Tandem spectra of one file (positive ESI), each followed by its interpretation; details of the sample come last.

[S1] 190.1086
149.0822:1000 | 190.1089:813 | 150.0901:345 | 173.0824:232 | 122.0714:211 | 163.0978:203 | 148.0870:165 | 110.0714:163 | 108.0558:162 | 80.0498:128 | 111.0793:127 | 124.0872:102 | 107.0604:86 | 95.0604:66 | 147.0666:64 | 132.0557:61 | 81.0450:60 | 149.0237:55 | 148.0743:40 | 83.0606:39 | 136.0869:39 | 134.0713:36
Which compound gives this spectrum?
The ion is C9H12N5+. Estimated probability 0.99. It comes off at 11.8 min.
Assigned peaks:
- 80.0498 C5H6N+
- 81.0450 C4H5N2+
- 95.0604 C5H7N2+ (loss of C4H5N3)
- 107.0604 C6H7N2+ (loss of C3H5N3)
- 108.0558 C5H6N3+ (loss of C4H6N2)
- 110.0714 C5H8N3+ (loss of C4H4N2)
- 122.0714 C6H8N3+ (loss of C3H4N2)
- 124.0872 C6H10N3+ (loss of C3H2N2)
- 132.0557 C7H6N3+ (loss of C2H6N2)
- 147.0666 C7H7N4+ (loss of C2H5N)
- 148.0870 C8H10N3+ (loss of CH2N2)
- 149.0822 C7H9N4+ (loss of C2H3N)
- 150.0901 C7H10N4+•
- 163.0978 C8H11N4+ (loss of HCN)
- 173.0824 C9H9N4+ (loss of NH3)
- 190.1089 precursor

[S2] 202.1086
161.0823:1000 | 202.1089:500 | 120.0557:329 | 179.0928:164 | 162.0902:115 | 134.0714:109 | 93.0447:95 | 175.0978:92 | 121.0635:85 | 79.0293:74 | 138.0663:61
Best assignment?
The ion is C10H12N5+. Estimated probability 0.99. It comes off at 11.8 min.
Assigned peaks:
- 79.0293 C4H3N2+
- 93.0447 C5H5N2+
- 120.0557 C6H6N3+ (loss of C4H6N2)
- 134.0714 C7H8N3+ (loss of C3H4N2)
- 161.0823 C8H9N4+ (loss of C2H3N)
- 162.0902 C8H10N4+•
- 175.0978 C9H11N4+ (loss of HCN)
- 202.1089 precursor

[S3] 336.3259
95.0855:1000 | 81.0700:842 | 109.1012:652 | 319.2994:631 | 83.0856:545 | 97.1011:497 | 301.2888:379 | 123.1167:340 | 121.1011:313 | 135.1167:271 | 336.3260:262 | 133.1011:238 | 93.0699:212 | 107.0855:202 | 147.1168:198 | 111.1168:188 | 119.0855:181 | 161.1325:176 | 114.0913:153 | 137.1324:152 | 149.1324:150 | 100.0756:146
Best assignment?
Likely formula C22H41NO ([M+H]+, ion C22H42NO+). Estimated probability 0.95. It comes off at 11.8 min.
Assigned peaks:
- 81.0700 C6H9+
- 83.0856 C6H11+
- 93.0699 C7H9+
- 95.0855 C7H11+
- 97.1011 C7H13+
- 100.0756 C5H10NO+
- 107.0855 C8H11+
- 109.1012 C8H13+
- 111.1168 C8H15+
- 114.0913 C6H12NO+
- 119.0855 C9H11+
- 121.1011 C9H13+
- 123.1167 C9H15+
- 133.1011 C10H13+
- 135.1167 C10H15+
- 137.1324 C10H17+
- 147.1168 C11H15+
- 149.1324 C11H17+
- 161.1325 C12H17+
- 301.2888 C22H37+ (loss of H2O + NH3)
- 319.2994 C22H39O+ (loss of NH3)
- 336.3260 precursor

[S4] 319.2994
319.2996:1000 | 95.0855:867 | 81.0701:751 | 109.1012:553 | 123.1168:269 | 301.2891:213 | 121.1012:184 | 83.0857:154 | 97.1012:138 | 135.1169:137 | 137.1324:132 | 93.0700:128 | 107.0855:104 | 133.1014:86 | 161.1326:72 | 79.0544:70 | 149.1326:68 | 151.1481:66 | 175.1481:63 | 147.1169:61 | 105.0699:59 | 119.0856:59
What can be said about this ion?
The ion is C22H39O+. Class: Fatty Acyls. Estimated probability 1.00. Possibly an in-source product of S3. It comes off at 11.8 min.
Assigned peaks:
- 79.0544 C6H7+
- 81.0701 C6H9+
- 83.0857 C6H11+
- 93.0700 C7H9+
- 95.0855 C7H11+
- 97.1012 C7H13+
- 105.0699 C8H9+
- 107.0855 C8H11+
- 109.1012 C8H13+
- 119.0856 C9H11+
- 121.1012 C9H13+
- 123.1168 C9H15+
- 133.1014 C10H13+
- 135.1169 C10H15+
- 137.1324 C10H17+
- 147.1169 C11H15+
- 149.1326 C11H17+
- 151.1481 C11H19+
- 161.1326 C12H17+
- 175.1481 C13H19+
- 301.2891 C22H37+ (loss of H2O)
- 319.2996 precursor

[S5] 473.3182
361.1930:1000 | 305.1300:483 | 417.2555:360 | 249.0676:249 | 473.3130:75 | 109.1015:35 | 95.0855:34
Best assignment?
Likely formula C29H45O3P ([M+H]+, ion C29H46O3P+). Class: Benzene and substituted derivatives. Estimated probability 0.91. It comes off at 11.9 min.
Candidates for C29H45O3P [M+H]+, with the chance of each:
- CC(C)(C)c1ccc(OP(C)(=O)Oc2ccc(C(C)(C)C)cc2C(C)(C)C)c(C(C)(C)C)c1, p=0.25
- bis(2,4-ditert-butylphenyl) methyl phosphite, COP(Oc1ccc(C(C)(C)C)cc1C(C)(C)C)Oc1ccc(C(C)(C)C)cc1C(C)(C)C, p=0.14
- Cc1cc(C(C)(C)C)c(OP(O)Oc2ccc(C(C)(C)C)cc2C(C)(C)C)c(C(C)(C)C)c1, p=0.11
- other, p=0.50
Assigned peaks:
- 249.0676 C13H14O3P+
- 305.1300 C17H22O3P+
- 361.1930 C21H30O3P+
- 417.2555 C25H38O3P+ (loss of C4H8)
- 473.3130 precursor

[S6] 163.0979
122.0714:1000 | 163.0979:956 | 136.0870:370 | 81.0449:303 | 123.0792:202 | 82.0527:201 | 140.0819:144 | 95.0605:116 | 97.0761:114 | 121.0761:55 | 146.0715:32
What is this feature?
The ion is C8H11N4+. Estimated probability 1.00. It comes off at 11.9 min.
Assigned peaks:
- 81.0449 C4H5N2+ (loss of C4H6N2)
- 95.0605 C5H7N2+ (loss of C3H4N2)
- 97.0761 C5H9N2+ (loss of C3H2N2)
- 121.0761 C7H9N2+ (loss of CH2N2)
- 122.0714 C6H8N3+ (loss of C2H3N)
- 123.0792 C6H9N3+•
- 136.0870 C7H10N3+ (loss of HCN)
- 163.0979 precursor

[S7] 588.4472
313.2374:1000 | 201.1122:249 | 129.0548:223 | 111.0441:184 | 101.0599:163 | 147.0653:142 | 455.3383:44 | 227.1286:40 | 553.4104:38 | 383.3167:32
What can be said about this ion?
Likely formula C32H58O8 ([M+NH4]+, ion C32H62NO8+). Estimated probability 0.97. It comes off at 12.0 min.
Assigned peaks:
- 101.0599 C5H9O2+
- 111.0441 C6H7O2+
- 129.0548 C6H9O3+
- 147.0653 C6H11O4+
- 201.1122 C10H17O4+
- 313.2374 C18H33O4+
- 455.3383 C26H47O6+

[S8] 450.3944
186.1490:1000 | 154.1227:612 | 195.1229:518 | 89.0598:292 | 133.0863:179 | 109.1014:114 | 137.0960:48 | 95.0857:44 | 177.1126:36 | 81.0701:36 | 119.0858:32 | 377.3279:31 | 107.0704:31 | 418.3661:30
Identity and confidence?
Likely formula C28H51NO3 ([M+H]+, ion C28H52NO3+). Estimated probability 0.94. It comes off at 12.1 min.
Candidates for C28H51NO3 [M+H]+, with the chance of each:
- CCCCCCCCC=CCCCCCCCC(=O)NCC1(CC(=O)OC)CCCCC1 (in silico), p=0.15
- other, p=0.85
Assigned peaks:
- 95.0857 C7H11+
- 109.1014 C8H13+
- 137.0960 C9H13O+
- 154.1227 C9H16NO+
- 186.1490 C10H20NO2+

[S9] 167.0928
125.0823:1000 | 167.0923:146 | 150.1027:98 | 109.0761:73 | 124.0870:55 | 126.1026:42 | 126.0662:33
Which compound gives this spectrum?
Likely formula C7H10N4O ([M+H]+, ion C7H11N4O+). Class: Organonitrogen compounds. Estimated probability 0.91. It comes off at 12.1 min.
Candidates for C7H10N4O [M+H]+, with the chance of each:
- CC(=O)Nc1nc(C)nc(C)n1 (in silico), p=0.09
- CC(=O)Nc1nnc(C)c(C)n1 (in silico), p=0.05
- N-(4-amino-2-methylpyrimidin-5-yl)acetamide, CC(=O)Nc1cnc(C)nc1N, p=0.04
- other, p=0.82
Assigned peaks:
- 109.0761 C6H9N2+ (loss of CH2N2O)
- 124.0870 C6H10N3+ (loss of HNCO)
- 125.0823 C5H9N4+ (loss of C2H2O)
- 167.0923 precursor

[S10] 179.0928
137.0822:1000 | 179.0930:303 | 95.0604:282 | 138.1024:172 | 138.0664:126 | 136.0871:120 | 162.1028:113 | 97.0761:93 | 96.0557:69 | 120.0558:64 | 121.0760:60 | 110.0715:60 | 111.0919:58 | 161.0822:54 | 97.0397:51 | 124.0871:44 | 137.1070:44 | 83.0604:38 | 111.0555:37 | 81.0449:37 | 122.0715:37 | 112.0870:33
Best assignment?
The ion is C8H11N4O+. Estimated probability 0.96. It comes off at 12.1 min.
Assigned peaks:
- 95.0604 C5H7N2+ (loss of C3H4N2O)
- 96.0557 C4H6N3+ (loss of C4H5NO)
- 97.0397 C4H5N2O+ (loss of C4H6N2)
- 97.0761 C5H9N2+ (loss of C3H2N2O)
- 110.0715 C5H8N3+ (loss of C3H3NO)
- 111.0919 C6H11N2+ (loss of C2N2O)
- 120.0558 C6H6N3+ (loss of C2H5NO)
- 121.0760 C7H9N2+ (loss of CH2N2O)
- 124.0871 C6H10N3+ (loss of C2HNO)
- 136.0871 C7H10N3+ (loss of HNCO)
- 137.0822 C6H9N4+ (loss of C2H2O)
- 138.0664 C6H8N3O+ (loss of C2H3N)
- 161.0822 C8H9N4+ (loss of H2O)
- 179.0930 precursor

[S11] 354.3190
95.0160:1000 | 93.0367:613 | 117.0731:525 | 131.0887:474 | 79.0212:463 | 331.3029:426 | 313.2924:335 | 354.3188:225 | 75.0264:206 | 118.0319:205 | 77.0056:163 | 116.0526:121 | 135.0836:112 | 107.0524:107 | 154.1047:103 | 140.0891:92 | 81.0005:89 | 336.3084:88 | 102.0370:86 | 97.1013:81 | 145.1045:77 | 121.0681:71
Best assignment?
Unknown. It comes off at 12.2 min.

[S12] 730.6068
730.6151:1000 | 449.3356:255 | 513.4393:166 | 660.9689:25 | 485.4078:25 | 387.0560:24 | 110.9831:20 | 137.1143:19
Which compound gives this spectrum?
Not annotated. It comes off at 12.2 min.

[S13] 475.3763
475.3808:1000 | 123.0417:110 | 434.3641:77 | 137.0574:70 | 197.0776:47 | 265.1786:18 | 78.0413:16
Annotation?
Unassigned. It comes off at 12.2 min.

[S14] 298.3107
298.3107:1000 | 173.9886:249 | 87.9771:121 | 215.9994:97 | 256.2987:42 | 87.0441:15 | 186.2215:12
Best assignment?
Not annotated. It comes off at 12.3 min.

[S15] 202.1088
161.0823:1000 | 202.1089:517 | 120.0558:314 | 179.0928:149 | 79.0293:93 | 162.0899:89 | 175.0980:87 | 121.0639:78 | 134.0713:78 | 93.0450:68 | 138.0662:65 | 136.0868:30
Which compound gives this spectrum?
The ion is C10H12N5+. Estimated probability 0.99. It comes off at 12.4 min.
Assigned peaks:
- 79.0293 C4H3N2+
- 93.0450 C5H5N2+
- 120.0558 C6H6N3+ (loss of C4H6N2)
- 134.0713 C7H8N3+ (loss of C3H4N2)
- 161.0823 C8H9N4+ (loss of C2H3N)
- 175.0980 C9H11N4+ (loss of HCN)
- 202.1089 precursor

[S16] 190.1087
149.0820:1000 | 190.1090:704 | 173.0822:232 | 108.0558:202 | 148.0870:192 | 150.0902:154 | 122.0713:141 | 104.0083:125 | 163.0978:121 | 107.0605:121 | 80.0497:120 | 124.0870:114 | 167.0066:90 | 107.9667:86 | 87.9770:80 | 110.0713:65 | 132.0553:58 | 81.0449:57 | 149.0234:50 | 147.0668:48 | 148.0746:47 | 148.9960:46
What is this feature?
The ion is C9H12N5+. Estimated probability 0.99. It comes off at 12.5 min.
Assigned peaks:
- 80.0497 C5H6N+
- 81.0449 C4H5N2+
- 107.0605 C6H7N2+ (loss of C3H5N3)
- 108.0558 C5H6N3+ (loss of C4H6N2)
- 110.0713 C5H8N3+ (loss of C4H4N2)
- 122.0713 C6H8N3+ (loss of C3H4N2)
- 124.0870 C6H10N3+ (loss of C3H2N2)
- 132.0553 C7H6N3+ (loss of C2H6N2)
- 147.0668 C7H7N4+ (loss of C2H5N)
- 148.0870 C8H10N3+ (loss of CH2N2)
- 149.0820 C7H9N4+ (loss of C2H3N)
- 150.0902 C7H10N4+•
- 163.0978 C8H11N4+ (loss of HCN)
- 173.0822 C9H9N4+ (loss of NH3)
- 190.1090 precursor

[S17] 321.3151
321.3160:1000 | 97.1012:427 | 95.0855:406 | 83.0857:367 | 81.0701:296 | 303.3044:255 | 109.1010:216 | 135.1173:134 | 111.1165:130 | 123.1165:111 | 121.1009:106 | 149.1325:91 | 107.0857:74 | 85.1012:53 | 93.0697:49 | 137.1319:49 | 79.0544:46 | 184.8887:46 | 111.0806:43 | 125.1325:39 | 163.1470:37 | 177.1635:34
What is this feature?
The ion is C22H41O+. Class: Fatty Acyls. May be an in-source fragment. Estimated probability 1.00. It comes off at 12.5 min.
Assigned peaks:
- 79.0544 C6H7+
- 81.0701 C6H9+
- 83.0857 C6H11+
- 85.1012 C6H13+
- 93.0697 C7H9+
- 95.0855 C7H11+
- 97.1012 C7H13+
- 107.0857 C8H11+
- 109.1010 C8H13+
- 111.0806 C7H11O+
- 111.1165 C8H15+
- 121.1009 C9H13+
- 123.1165 C9H15+
- 125.1325 C9H17+
- 135.1173 C10H15+
- 137.1319 C10H17+
- 149.1325 C11H17+
- 177.1635 C13H21+
- 303.3044 C22H39+ (loss of H2O)
- 321.3160 precursor

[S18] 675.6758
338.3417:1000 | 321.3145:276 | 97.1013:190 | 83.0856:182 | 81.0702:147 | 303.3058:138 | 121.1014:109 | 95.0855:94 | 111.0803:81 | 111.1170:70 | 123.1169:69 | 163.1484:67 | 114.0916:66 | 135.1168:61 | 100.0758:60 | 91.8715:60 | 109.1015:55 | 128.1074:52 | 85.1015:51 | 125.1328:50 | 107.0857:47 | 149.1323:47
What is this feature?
The ion is C44H87N2O2+. Class: Fatty Acyls. Estimated probability 0.99. It comes off at 12.6 min.
Assigned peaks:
- 81.0702 C6H9+
- 83.0856 C6H11+
- 85.1015 C6H13+
- 95.0855 C7H11+
- 97.1013 C7H13+
- 100.0758 C5H10NO+
- 107.0857 C8H11+
- 109.1015 C8H13+
- 111.0803 C7H11O+
- 111.1170 C8H15+
- 114.0916 C6H12NO+
- 121.1014 C9H13+
- 123.1169 C9H15+
- 125.1328 C9H17+
- 128.1074 C7H14NO+
- 135.1168 C10H15+
- 149.1323 C11H17+
- 163.1484 C12H19+
- 303.3058 C22H39+
- 321.3145 C22H41O+
- 338.3417 C22H44NO+

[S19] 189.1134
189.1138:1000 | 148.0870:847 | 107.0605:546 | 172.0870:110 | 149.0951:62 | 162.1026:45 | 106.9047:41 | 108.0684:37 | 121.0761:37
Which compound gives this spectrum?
The ion is C10H13N4+. Estimated probability 0.99. It comes off at 12.6 min.
Assigned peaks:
- 107.0605 C6H7N2+ (loss of C4H6N2)
- 121.0761 C7H9N2+ (loss of C3H4N2)
- 148.0870 C8H10N3+ (loss of C2H3N)
- 162.1026 C9H12N3+ (loss of HCN)
- 172.0870 C10H10N3+ (loss of NH3)
- 189.1138 precursor

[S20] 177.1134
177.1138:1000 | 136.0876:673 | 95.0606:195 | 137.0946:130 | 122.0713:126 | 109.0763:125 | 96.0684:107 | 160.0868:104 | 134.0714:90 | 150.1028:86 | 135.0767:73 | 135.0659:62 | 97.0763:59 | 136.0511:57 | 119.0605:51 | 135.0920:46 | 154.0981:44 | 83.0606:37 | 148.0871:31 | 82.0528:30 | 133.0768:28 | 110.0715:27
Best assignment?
The ion is C9H13N4+. Estimated probability 1.00. It comes off at 12.6 min.
Assigned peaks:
- 83.0606 C4H7N2+ (loss of C5H6N2)
- 95.0606 C5H7N2+ (loss of C4H6N2)
- 97.0763 C5H9N2+ (loss of C4H4N2)
- 109.0763 C6H9N2+ (loss of C3H4N2)
- 110.0715 C5H8N3+ (loss of C4H5N)
- 119.0605 C7H7N2+ (loss of C2H6N2)
- 122.0713 C6H8N3+ (loss of C3H5N)
- 133.0768 C8H9N2+ (loss of CH4N2)
- 134.0714 C7H8N3+ (loss of C2H5N)
- 135.0659 C6H7N4+ (loss of C3H6)
- 135.0920 C8H11N2+ (loss of CH2N2)
- 136.0876 C7H10N3+ (loss of C2H3N)
- 137.0946 C7H11N3+•
- 148.0871 C8H10N3+ (loss of CH3N)
- 150.1028 C8H12N3+ (loss of HCN)
- 160.0868 C9H10N3+ (loss of NH3)
- 177.1138 precursor

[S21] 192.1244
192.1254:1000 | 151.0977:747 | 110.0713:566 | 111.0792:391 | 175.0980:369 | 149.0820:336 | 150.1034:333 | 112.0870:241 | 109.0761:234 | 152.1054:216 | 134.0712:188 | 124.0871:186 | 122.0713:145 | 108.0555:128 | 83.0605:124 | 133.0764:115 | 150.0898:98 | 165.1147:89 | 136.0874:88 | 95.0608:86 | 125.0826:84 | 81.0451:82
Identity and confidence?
The ion is C9H14N5+. Estimated probability 1.00. It comes off at 12.6 min.
Assigned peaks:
- 81.0451 C4H5N2+
- 83.0605 C4H7N2+
- 95.0608 C5H7N2+ (loss of C4H7N3)
- 108.0555 C5H6N3+ (loss of C4H8N2)
- 109.0761 C6H9N2+ (loss of C3H5N3)
- 110.0713 C5H8N3+ (loss of C4H6N2)
- 112.0870 C5H10N3+ (loss of C4H4N2)
- 122.0713 C6H8N3+ (loss of C3H6N2)
- 124.0871 C6H10N3+ (loss of C3H4N2)
- 125.0826 C5H9N4+ (loss of C4H5N)
- 133.0764 C8H9N2+ (loss of CH5N3)
- 134.0712 C7H8N3+ (loss of C2H6N2)
- 136.0874 C7H10N3+ (loss of C2H4N2)
- 149.0820 C7H9N4+ (loss of C2H5N)
- 150.0898 C7H10N4+•
- 150.1034 C8H12N3+ (loss of CH2N2)
- 151.0977 C7H11N4+ (loss of C2H3N)
- 152.1054 C7H12N4+•
- 175.0980 C9H11N4+ (loss of NH3)
- 192.1254 precursor

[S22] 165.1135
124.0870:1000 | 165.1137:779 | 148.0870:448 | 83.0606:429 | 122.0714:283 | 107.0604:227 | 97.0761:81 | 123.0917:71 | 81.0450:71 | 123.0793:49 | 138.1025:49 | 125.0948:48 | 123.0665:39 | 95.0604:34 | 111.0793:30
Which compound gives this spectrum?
The ion is C8H13N4+. Estimated probability 1.00. It comes off at 12.8 min.
Assigned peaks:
- 81.0450 C4H5N2+ (loss of C4H8N2)
- 83.0606 C4H7N2+ (loss of C4H6N2)
- 97.0761 C5H9N2+ (loss of C3H4N2)
- 107.0604 C6H7N2+ (loss of C2H6N2)
- 122.0714 C6H8N3+ (loss of C2H5N)
- 123.0917 C7H11N2+ (loss of CH2N2)
- 124.0870 C6H10N3+ (loss of C2H3N)
- 138.1025 C7H12N3+ (loss of HCN)
- 148.0870 C8H10N3+ (loss of NH3)
- 165.1137 precursor

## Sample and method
Source given for the study: environmental samples
MS platform: Q Exactive
Sample: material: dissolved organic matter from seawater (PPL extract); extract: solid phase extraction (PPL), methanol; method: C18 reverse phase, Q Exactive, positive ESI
Project: Lab ETNP 2017 and 2018
MassIVE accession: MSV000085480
